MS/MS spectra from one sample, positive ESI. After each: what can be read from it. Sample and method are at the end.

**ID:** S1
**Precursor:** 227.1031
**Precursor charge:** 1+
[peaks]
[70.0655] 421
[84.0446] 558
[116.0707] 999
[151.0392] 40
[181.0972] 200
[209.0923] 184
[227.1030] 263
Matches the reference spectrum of PyroGlu-Pro. Formula C10H14N2O4, ion [M+H]+, structure O=C1CCC(C(=O)N2CCCC2C(=O)O)N1. Eluted at 0.6 min.
Peaks:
- 70.0655: C4H8N+ pyrrolinium (proline/pyrrolidine immonium)
- 84.0446: C4H6NO+
- 116.0707: C5H10NO2+
- 181.0972: C9H13N2O2+ loss of CH2O2
- 209.0923: C10H13N2O3+ loss of H2O
- 227.1030: C10H15N2O4+ (precursor)

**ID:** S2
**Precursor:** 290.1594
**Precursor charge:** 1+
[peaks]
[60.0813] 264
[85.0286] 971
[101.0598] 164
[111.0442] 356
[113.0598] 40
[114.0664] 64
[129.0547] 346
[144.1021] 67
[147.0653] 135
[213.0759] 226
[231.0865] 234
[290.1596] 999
Lipid CAR 6:1;O2 (C13H23NO6, [M+H]+), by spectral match. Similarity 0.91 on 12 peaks. Eluted at 0.6 min.
Peaks:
- 60.0813: C3H10N+
- 85.0286: C4H5O2+
- 101.0598: C5H9O2+
- 111.0442: C6H7O2+
- 129.0547: C6H9O3+
- 144.1021: C7H14NO2+
- 213.0759: C10H13O5+ loss of C3H11NO
- 231.0865: C10H15O6+ loss of C3H9N
- 290.1596: C13H24NO6+ (precursor)

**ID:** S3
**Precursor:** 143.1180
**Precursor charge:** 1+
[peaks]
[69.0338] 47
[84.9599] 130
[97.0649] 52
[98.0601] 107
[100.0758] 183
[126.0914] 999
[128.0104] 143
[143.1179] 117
Composition C7H15N2O+; not identified further. Eluted at 0.6 min.
Peaks:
- 69.0338: C4H5O+ loss of C3H10N2
- 97.0649: C6H9O+ loss of CH6N2
- 98.0601: C5H8NO+ loss of C2H7N
- 100.0758: C5H10NO+ loss of C2H5N
- 126.0914: C7H12NO+ loss of NH3
- 143.1179: C7H15N2O+ (precursor)

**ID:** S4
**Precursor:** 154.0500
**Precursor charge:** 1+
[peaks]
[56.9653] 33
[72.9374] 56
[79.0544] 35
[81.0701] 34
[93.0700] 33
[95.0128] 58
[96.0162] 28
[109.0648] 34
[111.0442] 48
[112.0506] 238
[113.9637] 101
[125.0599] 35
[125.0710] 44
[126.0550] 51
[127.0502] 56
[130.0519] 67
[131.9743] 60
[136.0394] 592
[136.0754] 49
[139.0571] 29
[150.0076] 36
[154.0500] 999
Likely formula C7H7NO3 ([M+H]+, ion C7H8NO3+). Eluted at 0.6 min.
Peaks:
- 79.0544: C6H7+ loss of CHNO3
- 95.0128: C5H3O2+ loss of C2H5NO
- 111.0442: C6H7O2+ loss of HNCO
- 126.0550: C6H8NO2+ loss of CO
- 136.0394: C7H6NO2+ loss of H2O
- 154.0500: C7H8NO3+ (precursor)

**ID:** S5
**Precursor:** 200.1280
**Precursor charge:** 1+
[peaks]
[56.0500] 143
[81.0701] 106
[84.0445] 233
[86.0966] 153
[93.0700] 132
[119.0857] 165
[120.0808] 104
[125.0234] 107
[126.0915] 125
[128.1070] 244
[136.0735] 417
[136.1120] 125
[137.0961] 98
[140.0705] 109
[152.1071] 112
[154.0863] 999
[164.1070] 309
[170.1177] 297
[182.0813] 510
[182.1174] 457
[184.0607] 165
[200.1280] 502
Composition C10H18NO3+; not identified further. Eluted at 0.6 min.
Peaks:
- 56.0500: C3H6N+
- 81.0701: C6H9+
- 84.0445: C4H6NO+
- 86.0966: C5H12N+
- 93.0700: C7H9+
- 119.0857: C9H11+ loss of CH7NO3
- 120.0808: C8H10N+ loss of C2H8O3
- 126.0915: C7H12NO+ loss of C3H6O2
- 128.1070: C7H14NO+ loss of C3H4O2
- 136.1120: C9H14N+ loss of CH2O2 + H2O
- 137.0961: C9H13O+ loss of CH5NO2
- 140.0705: C7H10NO2+ loss of C3H8O
- 152.1071: C9H14NO+ loss of CH4O2
- 154.0863: C8H12NO2+ loss of C2H6O
- 164.1070: C10H14NO+ loss of 2 H2O
- 170.1177: C9H16NO2+ loss of CH2O
- 182.1174: C10H16NO2+ loss of H2O
- 200.1280: C10H18NO3+ (precursor)

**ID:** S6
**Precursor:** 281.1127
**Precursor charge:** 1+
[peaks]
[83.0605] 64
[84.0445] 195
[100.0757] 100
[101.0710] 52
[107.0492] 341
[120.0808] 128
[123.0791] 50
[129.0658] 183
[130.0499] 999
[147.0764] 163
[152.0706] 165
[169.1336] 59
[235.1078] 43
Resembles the [M+H]+ spectrum of FA 9:4 amide of glutamine (m/z 279.1339); the precursor differs by +O -CH2. So [M+H]+ of C13H16N2O5. The scaffold is a hypothesis. Eluted at 0.7 min.
Peaks:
- 83.0605: C4H7N2+
- 84.0445: C4H6NO+
- 101.0710: C4H9N2O+
- 107.0492: C7H7O+
- 120.0808: C8H10N+
- 129.0658: C5H9N2O2+
- 130.0499: C5H8NO3+
- 147.0764: C5H11N2O3+
- 152.0706: C8H10NO2+
- 235.1078: C12H15N2O3+ loss of CH2O2

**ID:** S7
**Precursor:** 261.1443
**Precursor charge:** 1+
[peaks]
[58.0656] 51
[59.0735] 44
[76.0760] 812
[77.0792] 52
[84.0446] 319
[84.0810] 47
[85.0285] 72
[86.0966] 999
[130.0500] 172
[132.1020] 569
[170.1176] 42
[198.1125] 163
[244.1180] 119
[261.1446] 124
Formula C11H20N2O5, ion [M+H]+. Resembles gamma-Glutamylleucine (CC(C)CC(N=C(O)CCC(N)C(=O)O)C(=O)O) but not peak for peak; possibly an isomer. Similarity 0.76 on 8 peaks. Eluted at 0.7 min.
Peaks:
- 84.0446: C4H6NO+
- 86.0966: C5H12N+
- 130.0500: C5H8NO3+
- 132.1020: C6H14NO2+
- 170.1176: C9H16NO2+ loss of C2H5NO3
- 198.1125: C10H16NO3+ loss of CH5NO2
- 244.1180: C11H18NO5+ loss of NH3
- 261.1446: C11H21N2O5+ (precursor)

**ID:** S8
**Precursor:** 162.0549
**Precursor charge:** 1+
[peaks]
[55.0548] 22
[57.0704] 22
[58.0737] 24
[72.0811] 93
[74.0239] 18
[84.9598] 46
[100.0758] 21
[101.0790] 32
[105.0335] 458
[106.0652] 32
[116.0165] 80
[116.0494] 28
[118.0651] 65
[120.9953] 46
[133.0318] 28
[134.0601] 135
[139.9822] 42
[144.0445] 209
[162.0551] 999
Composition C9H8NO2+; not identified further. Eluted at 0.7 min.
Peaks:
- 74.0239: C2H4NO2+ loss of C7H4
- 105.0335: C7H5O+ loss of C2H3NO
- 106.0652: C7H8N+ loss of C2O2
- 116.0494: C8H6N+ loss of CH2O2
- 118.0651: C8H8N+ loss of CO2
- 134.0601: C8H8NO+ loss of CO
- 144.0445: C9H6NO+ loss of H2O
- 162.0551: C9H8NO2+ (precursor)

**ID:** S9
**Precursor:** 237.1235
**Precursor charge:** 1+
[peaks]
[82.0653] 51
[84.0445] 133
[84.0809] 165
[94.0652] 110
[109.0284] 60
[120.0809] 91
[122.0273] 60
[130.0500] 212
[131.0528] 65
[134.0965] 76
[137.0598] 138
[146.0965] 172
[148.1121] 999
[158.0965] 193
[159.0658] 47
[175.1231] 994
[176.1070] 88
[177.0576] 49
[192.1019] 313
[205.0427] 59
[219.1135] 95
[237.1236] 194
Composition C12H17N2O3+; not identified further. Eluted at 0.7 min.
Peaks:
- 82.0653: C5H8N+
- 84.0445: C4H6NO+
- 84.0809: C5H10N+
- 94.0652: C6H8N+
- 109.0284: C6H5O2+
- 120.0809: C8H10N+
- 130.0500: C5H8NO3+
- 134.0965: C9H12N+
- 137.0598: C8H9O2+
- 146.0965: C10H12N+ loss of C2H5NO3
- 148.1121: C10H14N+ loss of C2H3NO3
- 158.0965: C11H12N+ loss of CH5NO3
- 175.1231: C11H15N2+ loss of CH2O3
- 176.1070: C11H14NO+ loss of CH3NO2
- 192.1019: C11H14NO2+ loss of CH3NO
- 219.1135: C12H15N2O2+ loss of H2O
- 237.1236: C12H17N2O3+ (precursor)
Structure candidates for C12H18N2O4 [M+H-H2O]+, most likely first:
- pyrraline, NC(CCCCn1c(C=O)ccc1CO)C(=O)O: 0.25
- something else: 0.75

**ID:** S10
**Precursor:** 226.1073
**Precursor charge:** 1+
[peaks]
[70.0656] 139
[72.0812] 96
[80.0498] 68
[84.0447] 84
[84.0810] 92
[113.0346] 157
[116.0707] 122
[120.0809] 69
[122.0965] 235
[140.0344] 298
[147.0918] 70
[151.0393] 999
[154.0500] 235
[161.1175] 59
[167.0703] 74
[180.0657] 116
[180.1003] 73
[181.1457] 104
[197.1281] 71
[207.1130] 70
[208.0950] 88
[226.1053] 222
Likely formula C11H15NO4 ([M+H]+, ion C11H16NO4+). Eluted at 0.7 min.
Peaks:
- 70.0656: C4H8N+
- 72.0812: C4H10N+
- 80.0498: C5H6N+
- 84.0447: C4H6NO+
- 84.0810: C5H10N+
- 116.0707: C5H10NO2+
- 120.0809: C8H10N+
- 122.0965: C8H12N+
- 140.0344: C6H6NO3+ loss of C5H10O
- 151.0393: C8H7O3+ loss of C3H9NO
- 154.0500: C7H8NO3+ loss of C4H8O
- 167.0703: C9H11O3+ loss of C2H5NO
- 180.0657: C9H10NO3+ loss of C2H6O
- 226.1053: C11H16NO4+ (precursor)

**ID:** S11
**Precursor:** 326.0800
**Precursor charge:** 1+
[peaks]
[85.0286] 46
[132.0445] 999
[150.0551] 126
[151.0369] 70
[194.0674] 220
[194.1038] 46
Unassigned. Eluted at 0.7 min.

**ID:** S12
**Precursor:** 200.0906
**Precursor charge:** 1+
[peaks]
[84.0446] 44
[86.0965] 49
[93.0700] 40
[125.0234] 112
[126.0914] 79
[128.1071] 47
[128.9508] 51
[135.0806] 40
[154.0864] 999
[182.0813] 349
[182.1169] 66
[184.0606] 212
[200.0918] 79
Composition C9H14NO4+; not identified further. Eluted at 0.7 min.
Peaks:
- 84.0446: C4H6NO+
- 86.0965: C5H12N+
- 93.0700: C7H9+
- 125.0234: C6H5O3+ loss of C3H9NO
- 126.0914: C7H12NO+ loss of C2H2O3
- 128.1071: C7H14NO+ loss of C2O3
- 154.0864: C8H12NO2+ loss of CH2O2
- 182.0813: C9H12NO3+ loss of H2O
- 184.0606: C8H10NO4+ loss of CH4
- 200.0918: C9H14NO4+ (precursor)

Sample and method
Organism: Homo sapiens
MS platform: Q Exactive
Study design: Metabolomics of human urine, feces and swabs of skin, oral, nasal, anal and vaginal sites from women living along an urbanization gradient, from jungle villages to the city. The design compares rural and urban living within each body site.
Sample: method: C18 positive ESI, Q Exactive; extract: methanol; clinical group: healthy; material: urine
Study: Amerindians UrbanizationGradient
Accession: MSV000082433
